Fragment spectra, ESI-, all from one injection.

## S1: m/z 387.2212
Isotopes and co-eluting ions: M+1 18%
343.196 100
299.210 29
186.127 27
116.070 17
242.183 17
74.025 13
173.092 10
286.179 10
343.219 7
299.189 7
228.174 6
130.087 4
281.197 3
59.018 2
C17H31N4O6-; most likely C17H32N4O6 as [M-H]-. No structure assigned. Observed at 264 s. Energy setting: 30.
Peak assignments: 343.196 C15H27N4O5- (loss of C2H4O); 299.210 C14H27N4O3- (loss of C3H4O3); 286.179 C13H24N3O4- (loss of C4H7NO2); 186.127 C13H16N-; 173.092 C7H13N2O3-; 130.087 C6H12NO2-; 74.025 C2H4NO2-

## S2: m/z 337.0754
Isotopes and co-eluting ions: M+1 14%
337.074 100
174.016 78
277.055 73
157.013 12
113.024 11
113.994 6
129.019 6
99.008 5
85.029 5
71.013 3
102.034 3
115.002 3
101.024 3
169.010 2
Composition C12H17O11-; not identified further. Observed at 347 s. Energy setting: 30.
Peak assignments: 337.074 C12H17O11- (precursor); 277.055 C10H13O9- (loss of C2H4O2); 157.013 C6H5O5- (loss of C6H12O6); 129.019 C5H5O4-; 113.024 C5H5O3-; 99.008 C4H3O3-; 85.029 C4H5O2-; 71.013 C3H3O2-

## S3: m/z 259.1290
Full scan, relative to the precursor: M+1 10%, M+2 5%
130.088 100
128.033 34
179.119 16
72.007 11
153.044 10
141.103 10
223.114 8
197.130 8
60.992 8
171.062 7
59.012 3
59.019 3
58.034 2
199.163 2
Composition C11H19N2O5-; not identified further. Likely class: Carboxylic acids and derivatives. Observed at 338 s. Energy setting: 30.
Peak assignments: 197.130 C10H17N2O2- (loss of CH2O3); 179.119 C10H15N2O- (loss of CH4O4); 141.103 C7H13N2O- (loss of C4H6O4); 130.088 C6H12NO2- (loss of C5H7NO3); 60.992 CHO3- (loss of C10H18N2O2)

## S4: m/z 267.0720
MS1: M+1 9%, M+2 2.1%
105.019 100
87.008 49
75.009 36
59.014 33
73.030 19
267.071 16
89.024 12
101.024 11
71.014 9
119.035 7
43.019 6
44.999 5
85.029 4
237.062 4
C9H15O9-; most likely C9H16O9 as [M-H]-. No structure assigned. Observed at 379 s. Energy setting: 30.
Peak assignments: 267.071 C9H15O9- (precursor); 237.062 C8H13O8- (loss of CH2O); 119.035 C4H7O4- (loss of C5H8O5); 105.019 C3H5O4- (loss of C6H10O5); 101.024 C4H5O3- (loss of C5H10O6); 89.024 C3H5O3- (loss of C6H10O6); 87.008 C3H3O3- (loss of C6H12O6); 85.029 C4H5O2- (loss of C5H10O7); 75.009 C2H3O3- (loss of C7H12O6); 73.030 C3H5O2- (loss of C6H10O7); 71.014 C3H3O2- (loss of C6H12O7); 59.014 C2H3O2-; 44.999 CHO2-; 43.019 C2H3O-

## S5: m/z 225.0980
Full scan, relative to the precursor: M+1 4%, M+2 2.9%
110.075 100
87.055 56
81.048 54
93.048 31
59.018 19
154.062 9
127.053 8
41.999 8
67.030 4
C9H13N4O3-; most likely C9H14N4O3 as [M-H]-. No structure assigned. Observed at 345 s. Energy setting: 30.
Peak assignments: 154.062 C6H8N3O2- (loss of C3H5NO); 127.053 C5H7N2O2- (loss of C4H6N2O); 93.048 C5H5N2- (loss of C4H8N2O3); 87.055 C3H7N2O- (loss of C6H6N2O2); 81.048 C4H5N2- (loss of C5H8N2O3); 67.030 C3H3N2- (loss of C6H10N2O3); 41.999 CNO- (loss of C8H13N3O2)
Chance of each structure for C9H14N4O3 [M-H]-: 42% Alanylhistidine, CC(N)C(=O)NC(Cc1cnc[nH]1)C(=O)O; 34% Carnosine, NCCC(=O)NC(Cc1cnc[nH]1)C(=O)O; 24% something else

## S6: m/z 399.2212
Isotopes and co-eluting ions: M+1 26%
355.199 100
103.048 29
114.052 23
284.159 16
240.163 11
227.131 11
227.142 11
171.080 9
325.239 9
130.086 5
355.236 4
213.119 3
C18H31N4O6-; most likely C18H32N4O6 as [M-H]-. No structure assigned. Observed at 265 s. Energy setting: 30.
Peak assignments: 355.236 C17H31N4O4- (loss of CO2); 355.199 C16H27N4O5- (loss of C2H4O); 284.159 C13H22N3O4- (loss of C5H9NO2); 227.131 C12H19O4- (loss of C6H12N4O2)

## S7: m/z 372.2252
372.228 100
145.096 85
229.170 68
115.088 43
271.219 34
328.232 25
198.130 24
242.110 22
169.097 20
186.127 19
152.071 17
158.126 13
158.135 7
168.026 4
C16H30N5O5-; most likely C16H31N5O5 as [M-H]-. No structure assigned. Likely class: Polypeptides. Observed at 387 s. Energy setting: 30.
Peak assignments: 372.228 C16H30N5O5- (precursor); 328.232 C15H30N5O3- (loss of CO2); 229.170 C15H21N2- (loss of CH9N3O5); 198.130 C14H16N- (loss of C2H14N4O5); 186.127 C13H16N- (loss of C3H14N4O5); 169.097 C8H13N2O2-; 152.071 C8H10NO2-; 115.088 C5H11N2O-
Chance of each structure for C16H31N5O5 [M-H]-: 15% CC(NC(=O)C(N)C(C)C)C(=O)NCC(=O)NC(CCCCN)C(=O)O (in silico); 85% something else

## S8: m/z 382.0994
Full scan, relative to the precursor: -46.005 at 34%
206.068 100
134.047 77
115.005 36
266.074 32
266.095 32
Composition C14H16N5O8-; not identified further. Observed at 388 s. Energy setting: 30.
Peak assignments: 266.074 C6H12N5O7- (loss of C8H4O); 115.005 C4H3O4-

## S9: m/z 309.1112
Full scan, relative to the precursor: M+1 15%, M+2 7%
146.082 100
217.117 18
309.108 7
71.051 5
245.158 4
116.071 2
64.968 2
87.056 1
C11H21N2O6S-; most likely C11H22N2O6S as [M-H]-. No structure assigned. Likely class: Carboxylic acids and derivatives. Observed at 272 s. Energy setting: 30.
Peak assignments: 217.117 C9H17N2O4- (loss of C2H4O2S); 146.082 C6H12NO3- (loss of C5H9NO3S); 71.051 C4H7O-
Chance of each structure for C11H22N2O6S [M-H]-: 23% CC(C)(CO)C(O)C(=O)NCCC(=O)NCCS(=O)O (in silico); 77% something else

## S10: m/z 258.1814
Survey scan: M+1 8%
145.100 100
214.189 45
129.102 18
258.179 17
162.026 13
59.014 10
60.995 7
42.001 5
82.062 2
C12H24N3O3-; most likely C12H25N3O3 as [M-H]-. No structure assigned. Likely class: Carboxylic acids and derivatives. Observed at 343 s. Energy setting: 30.
Peak assignments: 258.179 C12H24N3O3- (precursor); 145.100 C6H13N2O2- (loss of C6H11NO); 129.102 C6H13N2O- (loss of C6H11NO2); 59.014 C2H3O2- (loss of C10H21N3O)
Chance of each structure for C12H25N3O3 [M-H]-: 19% isoleucyl-lysine, CCC(C)C(N)C(=O)NC(CCCCN)C(=O)O; 12% leucyllysine, CC(C)CC(N)C(=O)NC(CCCCN)C(=O)O; 4% 2-amino-6-(6-aminohexanoylamino)hexanoic acid, NCCCCCC(=O)NCCCCC(N)C(=O)O; 65% something else

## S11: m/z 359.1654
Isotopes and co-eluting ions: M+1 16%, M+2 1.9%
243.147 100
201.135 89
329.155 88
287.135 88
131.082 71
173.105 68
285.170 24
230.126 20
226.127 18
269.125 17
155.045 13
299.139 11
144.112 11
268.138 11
C13H23N6O6-; most likely C13H24N6O6 as [M-H]-. No structure assigned. Likely class: Polypeptides. Observed at 396 s. Energy setting: 30.
Peak assignments: 329.155 C12H21N6O5- (loss of CH2O); 299.139 C12H19N4O5- (loss of CH4N2O); 287.135 C11H19N4O5- (loss of C2H4N2O); 285.170 C11H21N6O3- (loss of C2H2O3); 243.147 C10H19N4O3- (loss of C3H4N2O3); 230.126 C8H16N5O3- (loss of C5H7NO3); 201.135 C8H17N4O2- (loss of C5H6N2O4); 173.105 C6H13N4O2- (loss of C7H10N2O4); 131.082 C5H11N2O2-

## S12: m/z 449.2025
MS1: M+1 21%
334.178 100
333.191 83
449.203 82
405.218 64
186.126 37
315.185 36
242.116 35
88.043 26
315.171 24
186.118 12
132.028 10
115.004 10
C21H29N4O7-; most likely C21H30N4O7 as [M-H]-. No structure assigned. Likely class: Polypeptides. Observed at 302 s. Energy setting: 30.
Peak assignments: 449.203 C21H29N4O7- (precursor); 405.218 C20H29N4O5- (loss of CO2); 334.178 C17H24N3O4- (loss of C4H5NO3); 115.004 C4H3O4-

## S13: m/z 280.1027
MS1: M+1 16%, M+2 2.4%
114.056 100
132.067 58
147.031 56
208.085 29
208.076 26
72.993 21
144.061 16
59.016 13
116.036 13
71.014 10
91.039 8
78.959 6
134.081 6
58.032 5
Composition C10H18NO8-; not identified further. Observed at 383 s. Energy setting: 30.
Peak assignments: 208.085 C7H14NO6- (loss of C3H4O2); 147.031 C5H7O5- (loss of C5H11NO3); 134.081 C5H12NO3- (loss of C5H6O5); 132.067 C5H10NO3- (loss of C5H8O5); 116.036 C4H6NO3- (loss of C6H12O5); 114.056 C5H8NO2- (loss of C5H10O6); 91.039 C3H7O3- (loss of C7H11NO5); 72.993 C2HO3-; 71.014 C3H3O2-; 58.032 C2H4NO-

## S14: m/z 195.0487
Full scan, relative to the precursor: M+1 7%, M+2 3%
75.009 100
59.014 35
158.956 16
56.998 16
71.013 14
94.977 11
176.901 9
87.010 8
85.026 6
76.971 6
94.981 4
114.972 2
C6H11O7-; most likely C6H12O7 as [M-H]-. No structure assigned. Observed at 343 s. Energy setting: 30.
Peak assignments: 87.010 C3H3O3- (loss of C3H8O4); 75.009 C2H3O3- (loss of C4H8O4); 71.013 C3H3O2- (loss of C3H8O5); 59.014 C2H3O2- (loss of C4H8O5); 56.998 C2HO2- (loss of C4H10O5)
Chance of each structure for C6H12O7 [M-H]-: 30% Gluconic acid, O=C(O)C(O)C(O)C(O)C(O)CO; 11% 6-(hydroxymethyl)oxane-2,2,3,4,5-pentol, OCC1OC(O)(O)C(O)C(O)C1O; 10% 2,3,3,4,5,6-hexahydroxyhexanal, O=CC(O)C(O)(O)C(O)C(O)CO; 6% 6-(hydroxymethyl)oxane-2,3,3,4,5-pentol, OCC1OC(O)C(O)(O)C(O)C1O; 5% 2-hydroperoxy-3,4,5,6-tetrahydroxyhexanal, O=CC(OO)C(O)C(O)C(O)CO; 38% something else

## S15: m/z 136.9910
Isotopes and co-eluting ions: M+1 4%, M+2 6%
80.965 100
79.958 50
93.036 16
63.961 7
C3H5O4S-; most likely C3H6O4S as [M-H]-. No structure assigned. Observed at 232 s. Energy setting: 30.
Peak assignments: 80.965 HO3S- (loss of C3H4O)
Chance of each structure for C3H6O4S [M-H]-: 13% 3-oxopropane-1-sulfonic acid, O=CCCS(=O)(=O)O; 87% something else

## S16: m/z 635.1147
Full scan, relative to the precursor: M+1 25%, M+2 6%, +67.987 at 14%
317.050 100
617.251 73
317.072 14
C18H35O20S2-; most likely C9H18O10S as [2M-H]-. No structure assigned. This ion alone may not settle the call. Observed at 350 s. Energy setting: 30.

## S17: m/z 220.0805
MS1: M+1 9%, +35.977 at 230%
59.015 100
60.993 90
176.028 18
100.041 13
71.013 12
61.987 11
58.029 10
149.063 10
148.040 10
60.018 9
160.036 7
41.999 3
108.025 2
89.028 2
Composition C8H14NO6-; not identified further. Observed at 245 s. Energy setting: 30.
Peak assignments: 148.040 C8H6NO2- (loss of H8O4); 100.041 C4H6NO2- (loss of C4H8O4); 71.013 C3H3O2- (loss of C5H11NO4); 60.993 CHO3- (loss of C7H13NO3); 59.015 C2H3O2- (loss of C6H11NO4); 58.029 C2H4NO- (loss of C6H10O5)

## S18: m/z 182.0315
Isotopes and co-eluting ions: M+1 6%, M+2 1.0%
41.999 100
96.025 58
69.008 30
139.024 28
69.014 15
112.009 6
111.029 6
Composition C5H4N5O3-; not identified further. Observed at 270 s. Energy setting: 30.
Peak assignments: 69.008 C2HN2O- (loss of C3H3N3O2); 41.999 CNO- (loss of C4H4N4O2)

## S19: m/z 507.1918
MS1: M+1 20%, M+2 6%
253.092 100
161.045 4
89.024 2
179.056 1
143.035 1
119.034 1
Composition C18H35O16-; not identified further. Observed at 290 s. Energy setting: 30.
Peak assignments: 253.092 C9H17O8-

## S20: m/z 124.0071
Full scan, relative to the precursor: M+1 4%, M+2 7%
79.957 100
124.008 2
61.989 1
Taurine, NCCS(=O)(=O)O; C2H7NO3S, [M-H]-. No standard was run. Observed at 281 s. Energy setting: 30.
Chance of each structure for C2H7NO3S [M-H]-: 93% Taurine, NCCS(=O)(=O)O; 4% dimethylsulfamic acid, CN(C)S(=O)(=O)O; 3% something else

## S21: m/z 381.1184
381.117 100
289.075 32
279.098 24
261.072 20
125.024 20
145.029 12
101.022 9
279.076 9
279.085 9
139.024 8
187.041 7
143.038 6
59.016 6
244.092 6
Composition C18H21O9-; not identified further. This ion alone may not settle the call. Observed at 297 s. Energy setting: 30.
Peak assignments: 381.117 C18H21O9- (precursor); 289.075 C15H13O6- (loss of C3H8O3); 279.085 C14H15O6- (loss of C4H6O3); 187.041 C11H7O3- (loss of C7H14O6); 145.029 C9H5O2-; 139.024 C3H7O6-; 125.024 C6H5O3-; 59.016 C2H3O2-

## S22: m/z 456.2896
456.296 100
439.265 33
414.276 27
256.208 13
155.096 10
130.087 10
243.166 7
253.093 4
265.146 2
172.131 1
C20H38N7O5-; most likely C20H39N7O5 as [M-H]-. No structure assigned. Observed at 298 s. Energy setting: 30.
Peak assignments: 456.296 C20H38N7O5- (precursor); 439.265 C20H35N6O5- (loss of NH3); 414.276 C19H36N5O5- (loss of CH2N2); 265.146 C15H21O4- (loss of C5H17N7O); 253.093 C10H13N4O4-; 130.087 C6H12NO2-

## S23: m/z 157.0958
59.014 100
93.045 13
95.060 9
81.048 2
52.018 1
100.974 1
C7H13N2O2-; most likely C7H14N2O2 as [M-H]-. No structure assigned. Observed at 343 s. Energy setting: 30.
Peak assignments: 95.060 C5H7N2- (loss of C2H6O2); 93.045 C5H5N2- (loss of C2H8O2); 59.014 C2H3O2- (loss of C5H10N2)

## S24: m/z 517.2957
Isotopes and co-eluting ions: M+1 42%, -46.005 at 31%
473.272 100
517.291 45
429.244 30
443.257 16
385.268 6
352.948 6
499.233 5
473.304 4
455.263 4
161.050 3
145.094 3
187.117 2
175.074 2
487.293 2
Composition C22H41N6O8-; not identified further. This ion alone may not settle the call. Observed at 376 s. Energy setting: 30.
Peak assignments: 473.272 C20H37N6O7- (loss of C2H4O); 429.244 C18H33N6O6- (loss of C4H8O2)

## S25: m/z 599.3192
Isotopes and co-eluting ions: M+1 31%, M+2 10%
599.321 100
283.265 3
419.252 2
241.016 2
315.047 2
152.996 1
Composition C27H52O12P-; not identified further. Likely class: Glycerophospholipids. Observed at 232 s. Energy setting: 30.
Peak assignments: 599.321 C27H52O12P- (precursor); 419.252 C21H40O6P- (loss of C6H12O6); 283.265 C18H35O2-; 152.996 C3H6O5P-

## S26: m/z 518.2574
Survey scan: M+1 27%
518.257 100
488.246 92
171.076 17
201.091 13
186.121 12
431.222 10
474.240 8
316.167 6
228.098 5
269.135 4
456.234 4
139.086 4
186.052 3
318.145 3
C25H36N5O7-; most likely C25H37N5O7 as [M-H]-. No structure assigned. Observed at 262 s. Energy setting: 30.
Peak assignments: 518.257 C25H36N5O7- (precursor); 488.246 C24H34N5O6- (loss of CH2O); 474.240 C23H32N5O6- (loss of C2H4O); 431.222 C23H31N2O6- (loss of C2H5N3O); 316.167 C17H22N3O3-; 228.098 C9H14N3O4-; 201.091 C13H13O2-

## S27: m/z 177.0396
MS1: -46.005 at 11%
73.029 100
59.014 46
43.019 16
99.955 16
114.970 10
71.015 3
Composition C6H9O6-; not identified further. Observed at 291 s. Energy setting: 30.
Peak assignments: 73.029 C3H5O2- (loss of C3H4O4); 59.014 C2H3O2- (loss of C4H6O4); 43.019 C2H3O- (loss of C4H6O5)

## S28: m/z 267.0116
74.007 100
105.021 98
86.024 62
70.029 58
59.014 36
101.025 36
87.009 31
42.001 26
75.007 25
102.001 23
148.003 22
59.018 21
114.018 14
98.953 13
C7H11N2O5S2-; most likely C7H12N2O5S2 as [M-H]-. No structure assigned. Observed at 385 s. Energy setting: 30.
Peak assignments: 114.018 C4H4NO3- (loss of C3H7NO2S2); 105.021 C3H5O4- (loss of C4H6N2OS2); 102.001 C3H4NOS- (loss of C4H7NO4S); 101.025 C4H5O3- (loss of C3H6N2O2S2); 87.009 C3H3O3- (loss of C4H8N2O2S2); 86.024 C3H4NO2- (loss of C4H7NO3S2); 74.007 C2H4NS- (loss of C5H7NO5S); 70.029 C3H4NO- (loss of C4H7NO4S2); 59.014 C2H3O2-
Chance of each structure for C7H12N2O5S2 [M-H]-: 9% NC(CSSCC(NC=O)C(=O)O)C(=O)O (in silico); 4% NC(CSSCC(N)(C=O)C(=O)O)C(=O)O; 87% something else

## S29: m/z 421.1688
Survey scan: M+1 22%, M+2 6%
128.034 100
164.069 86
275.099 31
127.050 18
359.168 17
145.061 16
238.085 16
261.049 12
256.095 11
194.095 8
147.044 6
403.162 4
C19H25N4O7-; most likely C19H26N4O7 as [M-H]-. No structure assigned. Observed at 347 s. Energy setting: 30.
Peak assignments: 403.162 C19H23N4O6- (loss of H2O); 275.099 C9H15N4O6- (loss of C10H10O); 194.095 C9H12N3O2-; 147.044 C9H7O2-; 145.061 C5H9N2O3-; 127.050 C5H7N2O2-
Chance of each structure for C19H26N4O7 [M-H]-: 45% Gln-Glu-Phe, NC(=O)CCC(N)C(=O)NC(CCC(=O)O)C(=O)NC(Cc1ccccc1)C(=O)O; 55% something else

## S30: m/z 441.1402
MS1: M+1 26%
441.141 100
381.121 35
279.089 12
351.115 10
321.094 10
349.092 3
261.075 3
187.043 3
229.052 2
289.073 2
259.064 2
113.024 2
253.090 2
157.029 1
Composition C20H25O11-; not identified further. Observed at 293 s. Energy setting: 30.
Peak assignments: 441.141 C20H25O11- (precursor); 381.121 C18H21O9- (loss of C2H4O2); 349.092 C17H17O8- (loss of C3H8O3); 321.094 C16H17O7- (loss of C4H8O4); 289.073 C15H13O6- (loss of C5H12O5); 279.089 C14H15O6- (loss of C6H10O5); 261.075 C14H13O5- (loss of C6H12O6); 259.064 C14H11O5- (loss of C6H14O6); 253.090 C9H17O8- (loss of C11H8O3); 229.052 C13H9O4-; 113.024 C5H5O3-

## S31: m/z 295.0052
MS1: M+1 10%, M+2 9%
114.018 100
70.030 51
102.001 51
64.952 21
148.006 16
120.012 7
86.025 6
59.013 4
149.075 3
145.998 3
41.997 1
C8H11N2O6S2-; most likely C8H12N2O6S2 as [M-H]-. No structure assigned. Observed at 347 s. Energy setting: 30.
Peak assignments: 120.012 C3H6NO2S- (loss of C5H5NO4S); 114.018 C4H4NO3- (loss of C4H7NO3S2); 102.001 C3H4NOS- (loss of C5H7NO5S); 86.025 C3H4NO2-; 70.030 C3H4NO-; 64.952 HS2-; 59.013 C2H3O2-
Chance of each structure for C8H12N2O6S2 [M-H]-: 48% O=CNC(CSSCC(NC=O)C(=O)O)C(=O)O; 12% O=CNC(CSSCC(C=O)NC(=O)O)C(=O)O; 6% NC(CSSCC(C(=O)O)N(C=O)C=O)C(=O)O; 34% something else

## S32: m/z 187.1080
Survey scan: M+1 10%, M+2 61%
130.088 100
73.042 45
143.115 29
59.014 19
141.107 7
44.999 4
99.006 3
C8H15N2O3-; most likely C8H16N2O3 as [M-H]-. No structure assigned. Observed at 271 s. Energy setting: 30.
Peak assignments: 130.088 C6H12NO2- (loss of C2H3NO); 73.042 C2H5N2O- (loss of C6H10O2); 59.014 C2H3O2- (loss of C6H12N2O); 44.999 CHO2- (loss of C7H14N2O)
Chance of each structure for C8H16N2O3 [M-H]-: 15% Gly-Leu, CC(C)CC(NC(=O)CN)C(=O)O; 5% Gly-Ile, CCC(C)C(NC(=O)CN)C(=O)O; 80% something else

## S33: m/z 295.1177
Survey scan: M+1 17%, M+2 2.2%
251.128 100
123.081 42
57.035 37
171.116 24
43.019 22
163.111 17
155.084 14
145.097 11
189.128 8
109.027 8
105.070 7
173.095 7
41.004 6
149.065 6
C15H19O6-; most likely C15H20O6 as [M-H]-. No structure assigned. Observed at 312 s. Energy setting: 30.
Peak assignments: 251.128 C14H19O4- (loss of CO2); 189.128 C13H17O- (loss of C2H2O5); 171.116 C13H15- (loss of C2H4O6); 163.111 C11H15O- (loss of C4H4O5); 123.081 C8H11O- (loss of C7H8O5); 105.070 C8H9- (loss of C7H10O6); 57.035 C3H5O-; 43.019 C2H3O-; 41.004 C2HO-
Chance of each structure for C15H20O6 [M-H]-: 16% CC(C=CC1(O)C2(C)CC(O)CC1(C)C(=O)O2)=CC(=O)O; 84% something else

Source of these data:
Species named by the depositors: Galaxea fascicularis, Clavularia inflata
MS platform: ABI Sciex 6600 TripleTOF
Treatment: heat stress (33 °C)
Material: whole coral holobiont
Method: HILIC, negative mode
Time: 72 h
Sample: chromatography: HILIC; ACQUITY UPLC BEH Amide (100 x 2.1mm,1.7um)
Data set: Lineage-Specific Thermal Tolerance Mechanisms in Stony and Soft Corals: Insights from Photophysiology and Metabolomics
